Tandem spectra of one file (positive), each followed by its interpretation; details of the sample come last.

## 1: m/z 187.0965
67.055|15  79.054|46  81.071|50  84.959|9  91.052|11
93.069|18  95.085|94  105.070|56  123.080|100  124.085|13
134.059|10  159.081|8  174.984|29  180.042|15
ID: Likely formula C9H14O4 ([M+H]+, ion C9H15O4+). RT = 157 s.
Peak formulas, by exact mass: 67.055 = C5H7+; 79.054 = C6H7+; 93.069 = C7H9+ loss of C2H6O4; 95.085 = C7H11+ loss of C2H4O4; 105.070 = C8H9+ loss of CH6O4; 123.080 = C8H11O+ loss of CH2O2 + H2O

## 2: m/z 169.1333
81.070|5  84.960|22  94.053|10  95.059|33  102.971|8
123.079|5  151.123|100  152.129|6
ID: Likely formula C9H16N2O ([M+H]+, ion C9H17N2O+). RT = 163 s.
Possible structures for C9H16N2O [M+H]+ (probability): (2-pentyl-1H-imidazol-5-yl)methanol, CCCCCc1ncc(CO)[nH]1, p=0.49; (5-pentyl-1H-imidazol-2-yl)methanol, CCCCCc1cnc(CO)[nH]1, p=0.08; [2-(3-methylbutyl)-1H-imidazol-5-yl]methanol, CC(C)CCc1ncc(CO)[nH]1, p=0.03; other, p=0.40
Peak formulas, by exact mass: 81.070 = C6H9+ loss of C3H8N2O; 95.059 = C5H7N2+ loss of C4H10O; 151.123 = C9H15N2+ loss of H2O

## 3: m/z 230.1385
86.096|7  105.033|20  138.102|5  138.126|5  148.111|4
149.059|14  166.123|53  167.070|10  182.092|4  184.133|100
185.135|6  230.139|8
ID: Composition C11H20NO4+; not identified further. Likely class: Carboxylic acids and derivatives. RT = 46 s.
Peak formulas, by exact mass: 86.096 = C5H12N+; 105.033 = C7H5O+; 138.126 = C9H16N+ loss of C2H4O4; 148.111 = C10H14N+ loss of CH6O4; 149.059 = C9H9O2+ loss of C2H11NO2; 166.123 = C10H16NO+ loss of CH2O2 + H2O; 167.070 = C9H11O3+ loss of C2H9NO; 184.133 = C10H18NO2+ loss of CH2O2; 230.139 = C11H20NO4+ (precursor)

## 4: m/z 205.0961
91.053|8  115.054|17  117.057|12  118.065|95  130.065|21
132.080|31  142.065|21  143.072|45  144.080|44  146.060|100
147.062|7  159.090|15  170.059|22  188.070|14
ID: Putatively Tryptophan (C11H12N2O2, [M+H]+): NC(Cc1c[nH]c2ccccc12)C(=O)O. (Organoheterocyclic compounds > Indoles and derivatives). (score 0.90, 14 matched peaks). RT = 57 s.
Peak formulas, by exact mass: 91.053 = C7H7+; 115.054 = C9H7+ loss of C2H6N2O2; 118.065 = C8H8N+ from *c1c[nH]c2ccccc12; 130.065 = C9H8N+ indolylmethyl (quinolinium); 132.080 = C9H10N+ from *Cc1c[nH]c2ccccc12; 142.065 = C10H8N+ loss of CH5NO2; 144.080 = C10H10N+ loss of CH3NO2; 146.060 = C9H8NO+ loss of C2H5NO; 159.090 = C10H11N2+ tryptophan immonium; 170.059 = C11H8NO+ loss of H2O + NH3; 188.070 = C11H10NO2+ loss of NH3

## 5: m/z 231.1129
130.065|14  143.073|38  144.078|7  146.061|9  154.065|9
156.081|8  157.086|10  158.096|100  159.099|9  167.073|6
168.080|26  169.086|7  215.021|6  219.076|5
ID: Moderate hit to Tetrahydroharman-3-carboxylic acid, CC1NC(C(=O)O)Cc2c1[nH]c1ccccc21; C13H14N2O2 as [M+H]+. The formula is firmer than the structure. Compound class: Alkaloids and derivatives > Harmala alkaloids. RT = 142 s.
Peak formulas, by exact mass: 130.065 = C9H8N+; 146.061 = C9H8NO+ loss of C4H7NO; 154.065 = C11H8N+ loss of C2H7NO2; 156.081 = C11H10N+ loss of C2H5NO2; 158.096 = C11H12N+ loss of C2H3NO2; 168.080 = C12H10N+ loss of CH5NO2

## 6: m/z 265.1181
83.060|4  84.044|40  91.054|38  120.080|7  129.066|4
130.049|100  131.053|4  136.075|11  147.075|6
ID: Level 2: Phenylacetylglutamine | C13H16N2O4 | [M+H]+ | NC(=O)CCC(NC(=O)Cc1ccccc1)C(=O)O. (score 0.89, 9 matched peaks). RT = 104 s.
Peak formulas, by exact mass: 83.060 = C4H7N2+; 84.044 = C4H6NO+; 91.054 = C7H7+ benzyl/tropylium; 129.066 = C5H9N2O2+; 130.049 = C5H8NO3+ from *C(CCC(N)=O)C(=O)O; 136.075 = C8H10NO+ from *NC(=O)Cc1ccccc1; 147.075 = C5H11N2O3+ from *NC(CCC(N)=O)C(=O)O

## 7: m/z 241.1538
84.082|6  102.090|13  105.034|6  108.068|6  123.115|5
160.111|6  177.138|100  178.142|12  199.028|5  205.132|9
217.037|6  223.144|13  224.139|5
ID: Level 4: C12H20N2O3 | [M+H]+. RT = 119 s.
Peak formulas, by exact mass: 84.082 = C5H10N+; 102.090 = C5H12NO+; 105.034 = C7H5O+; 123.115 = C9H15+; 160.111 = C11H14N+ loss of CH7NO3; 177.138 = C11H17N2+ loss of CH2O2 + H2O; 205.132 = C12H17N2O+ loss of 2 H2O; 223.144 = C12H19N2O2+ loss of H2O

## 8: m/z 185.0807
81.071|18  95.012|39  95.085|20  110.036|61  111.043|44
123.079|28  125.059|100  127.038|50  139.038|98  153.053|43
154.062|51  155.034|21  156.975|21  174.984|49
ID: Likely formula C9H12O4 ([M+H]+, ion C9H13O4+). Likely class: Phenols. RT = 136 s.
Possible structures for C9H12O4 [M+H]+ (probability): 3,4,5-Trimethoxyphenol, COc1cc(O)cc(OC)c1OC, p=0.36; 2,4,5-trimethoxyphenol, COc1cc(OC)c(OC)cc1O, p=0.06; 2,3,5-trimethoxyphenol, COc1cc(O)c(OC)c(OC)c1, p=0.06; other, p=0.52
Peak formulas, by exact mass: 81.071 = C6H9+; 95.012 = C5H3O2+ loss of C4H10O2; 95.085 = C7H11+ loss of C2H2O4; 111.043 = C6H7O2+ loss of C3H6O2; 123.079 = C8H11O+ loss of CH2O3; 125.059 = C7H9O2+ loss of C2H4O2; 127.038 = C6H7O3+ loss of C3H6O; 139.038 = C7H7O3+ loss of C2H6O; 153.053 = C8H9O3+ loss of CH4O; 155.034 = C7H7O4+ loss of C2H6

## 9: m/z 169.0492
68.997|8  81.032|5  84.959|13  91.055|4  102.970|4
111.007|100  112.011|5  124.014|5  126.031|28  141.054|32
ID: Composition C8H9O4+; not identified further. Likely class: Organooxygen compounds. RT = 104 s.
Peak formulas, by exact mass: 68.997 = C3HO2+; 81.032 = C5H5O+ loss of C3H4O3; 91.055 = C7H7+ loss of CH2O4; 111.007 = C5H3O3+ loss of C3H6O; 141.054 = C7H9O3+ loss of CO

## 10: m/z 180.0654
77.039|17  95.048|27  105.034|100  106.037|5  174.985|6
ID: Composition C9H10NO3+; not identified further. Likely class: Benzene and substituted derivatives. RT = 94 s.
Peak formulas, by exact mass: 77.039 = C6H5+; 95.048 = C6H7O+ loss of C3H3NO2; 105.034 = C7H5O+ loss of C2H5NO2

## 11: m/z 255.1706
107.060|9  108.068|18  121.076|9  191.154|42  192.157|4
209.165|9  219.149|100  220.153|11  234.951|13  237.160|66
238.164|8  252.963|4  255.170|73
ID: Likely formula C13H22N2O3 ([M+H]+, ion C13H23N2O3+). Likely class: Hydroxy acids and derivatives. RT = 147 s.
Peak formulas, by exact mass: 107.060 = C6H7N2+; 121.076 = C7H9N2+; 191.154 = C12H19N2+ loss of CH2O2 + H2O; 209.165 = C12H21N2O+ loss of CH2O2; 219.149 = C13H19N2O+ loss of 2 H2O; 237.160 = C13H21N2O2+ loss of H2O; 255.170 = C13H23N2O3+ (precursor)

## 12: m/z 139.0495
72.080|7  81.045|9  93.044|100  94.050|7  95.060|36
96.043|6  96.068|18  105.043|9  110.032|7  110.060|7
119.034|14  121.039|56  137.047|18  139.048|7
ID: Tentative: Urocanic acid (C6H6N2O2, [M+H]+), O=C(O)C=Cc1c[nH]cn1, or a close isomer. Class: Organoheterocyclic compounds > Azoles. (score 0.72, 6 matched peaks). RT = 19 s.
Peak formulas, by exact mass: 93.044 = C5H5N2+ loss of CH2O2; 95.060 = C5H7N2+ loss of CO2; 121.039 = C6H5N2O+ loss of H2O

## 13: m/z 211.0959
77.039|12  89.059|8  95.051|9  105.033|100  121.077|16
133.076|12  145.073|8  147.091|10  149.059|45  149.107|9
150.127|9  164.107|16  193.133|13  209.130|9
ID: Likely formula C11H14O4 ([M+H]+, ion C11H15O4+). Likely class: Benzene and substituted derivatives. RT = 34 s.
Possible structures for C11H14O4 [M+H]+ (probability): 2-(2-Hydroxyethoxy)ethyl benzoate, O=C(OCCOCCO)c1ccccc1, p=0.39; 2-(methoxymethoxy)ethyl benzoate, COCOCCOC(=O)c1ccccc1, p=0.29; other, p=0.32
Peak formulas, by exact mass: 77.039 = C6H5+; 89.059 = C4H9O2+; 105.033 = C7H5O+; 149.059 = C9H9O2+ loss of C2H6O2

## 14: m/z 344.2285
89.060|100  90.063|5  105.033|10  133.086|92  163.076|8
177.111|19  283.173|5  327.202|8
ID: [M+NH4]+ of C14H30O8: heptaethylene glycol, OCCOCCOCCOCCOCCOCCOCCO. Likely class: Organooxygen compounds. RT = 156 s.
Possible structures for C14H30O8 [M+NH4]+ (probability): heptaethylene glycol, OCCOCCOCCOCCOCCOCCOCCO, p=0.94; other, p=0.06
Peak formulas, by exact mass: 89.060 = C4H9O2+ from *CCOCCO; 105.033 = C7H5O+; 133.086 = C6H13O3+ from *CCOCCOCCO; 163.076 = C10H11O2+; 177.111 = C8H17O4+ from *CCOCCOCCOCCO; 283.173 = C12H27O7+ from *OCCOCCOCCOCCOCCOCCO; 327.202 = C14H31O8+ loss of NH3

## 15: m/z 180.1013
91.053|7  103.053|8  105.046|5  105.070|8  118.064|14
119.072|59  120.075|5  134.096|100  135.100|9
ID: Level 3: related to the [M+H]+ ion of 5-ethyl-2-pyridineethanol, CCc1ccc(CCO)nc1, with +CO (+27.9949 Da). That gives C10H13NO2 ([M+H]+). The formula is firmer than the structure. RT = 32 s.
Peak formulas, by exact mass: 91.053 = C7H7+ loss of C3H7NO2; 118.064 = C8H8N+ loss of C2H6O2; 134.096 = C9H12N+ loss of CH2O2

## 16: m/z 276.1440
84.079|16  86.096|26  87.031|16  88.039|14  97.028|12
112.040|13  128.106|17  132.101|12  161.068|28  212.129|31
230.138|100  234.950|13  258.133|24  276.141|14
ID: Composition C12H22NO6+; not identified further. Likely class: Carboxylic acids and derivatives. RT = 25 s.
Peak formulas, by exact mass: 86.096 = C5H12N+; 88.039 = C3H6NO2+; 97.028 = C5H5O2+; 112.040 = C5H6NO2+; 128.106 = C7H14NO+; 132.101 = C6H14NO2+; 212.129 = C11H18NO3+ loss of CH2O2 + H2O; 230.138 = C11H20NO4+ loss of CH2O2; 258.133 = C12H20NO5+ loss of H2O; 276.141 = C12H22NO6+ (precursor)

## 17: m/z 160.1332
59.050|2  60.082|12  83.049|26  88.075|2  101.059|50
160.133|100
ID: Composition C8H18NO2+; not identified further. RT = 15 s.
Peak formulas, by exact mass: 83.049 = C5H7O+ loss of C3H11NO; 88.075 = C4H10NO+ loss of C4H8O; 101.059 = C5H9O2+ loss of C3H9N; 160.133 = C8H18NO2+ (precursor)

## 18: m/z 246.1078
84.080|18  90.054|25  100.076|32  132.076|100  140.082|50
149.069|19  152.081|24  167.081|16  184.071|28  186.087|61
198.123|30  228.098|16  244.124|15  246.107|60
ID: Composition C9H16N3O5+; not identified further. RT = 21 s.
Peak formulas, by exact mass: 84.080 = C5H10N+; 90.054 = C3H8NO2+; 100.076 = C5H10NO+; 132.076 = C4H10N3O2+; 140.082 = C6H10N3O+; 152.081 = C7H10N3O+ loss of C2H6O4; 167.081 = C8H11N2O2+ loss of CH5NO3; 184.071 = C7H10N3O3+ loss of C2H6O2; 186.087 = C7H12N3O3+ loss of C2H4O2; 228.098 = C9H14N3O4+ loss of H2O; 246.107 = C9H16N3O5+ (precursor)

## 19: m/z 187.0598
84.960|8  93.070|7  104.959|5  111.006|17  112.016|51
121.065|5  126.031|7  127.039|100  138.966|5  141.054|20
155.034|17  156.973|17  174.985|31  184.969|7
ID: Likely formula C8H10O5 ([M+H]+, ion C8H11O5+). RT = 106 s.
Possible structures for C8H10O5 [M+H]+ (probability): COC1=CC(=O)C(OC)(OC)C1=O (in silico), p=0.09; COC1=CC(=O)C(O)C(OC)C1=O (in silico), p=0.03; other, p=0.88
Peak formulas, by exact mass: 127.039 = C6H7O3+ loss of C2H4O2; 141.054 = C7H9O3+ loss of CH2O2; 155.034 = C7H7O4+ loss of CH4O

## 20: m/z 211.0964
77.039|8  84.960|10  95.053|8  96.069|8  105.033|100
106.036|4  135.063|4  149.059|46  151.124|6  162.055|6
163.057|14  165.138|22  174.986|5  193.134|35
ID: Likely formula C11H14O4 ([M+H]+, ion C11H15O4+). RT = 98 s.
Possible structures for C11H14O4 [M+H]+ (probability): 2-(2-Hydroxyethoxy)ethyl benzoate, O=C(OCCOCCO)c1ccccc1, p=0.28; 2,3-dihydroxybutyl benzoate, CC(O)C(O)COC(=O)c1ccccc1, p=0.06; 2,4-dihydroxybutyl benzoate, O=C(OCC(O)CCO)c1ccccc1, p=0.04; other, p=0.62
Peak formulas, by exact mass: 77.039 = C6H5+; 105.033 = C7H5O+; 149.059 = C9H9O2+ loss of C2H6O2

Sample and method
Sample origin: Homo sapiens
Mass spectrometer: impact
Material: feces
Method: C18 reverse phase, positive ESI, Bruker Maxis Impact
Extract: methanol-water (1:1)
Clinical group: healthy
Data set: SEED Grants - - Fecal
Keywords: GNPS, SEED Grants, Metabolomics, Fecal
